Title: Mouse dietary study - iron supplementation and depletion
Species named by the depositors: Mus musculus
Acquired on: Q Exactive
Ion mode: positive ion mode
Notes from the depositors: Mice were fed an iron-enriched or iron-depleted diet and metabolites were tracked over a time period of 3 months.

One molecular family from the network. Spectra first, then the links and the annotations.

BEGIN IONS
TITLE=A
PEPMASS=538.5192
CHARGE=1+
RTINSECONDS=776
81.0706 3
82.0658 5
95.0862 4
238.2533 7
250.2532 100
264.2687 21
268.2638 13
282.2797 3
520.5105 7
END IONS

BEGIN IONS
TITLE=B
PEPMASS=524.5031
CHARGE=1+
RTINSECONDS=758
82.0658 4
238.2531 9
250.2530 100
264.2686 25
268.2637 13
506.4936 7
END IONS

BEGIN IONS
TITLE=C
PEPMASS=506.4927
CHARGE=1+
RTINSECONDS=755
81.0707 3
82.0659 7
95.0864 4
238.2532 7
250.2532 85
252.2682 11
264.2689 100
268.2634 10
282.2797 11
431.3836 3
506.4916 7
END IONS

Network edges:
A vs B: delta m/z 14.0161, +CH2
B vs C: delta m/z 18.0103, +H2O

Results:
B: Ion C33H66NO3+, likely [M+H]+ of C33H65NO3; structure open.
A: Ion C34H68NO3+, likely [M+H]+ of C34H67NO3; structure open.
C: Cer 33:1;O2, C33H65NO3, [M+H-H2O]+; ceramide by its class-specific fragments. Sum composition; the individual chains are not resolved.
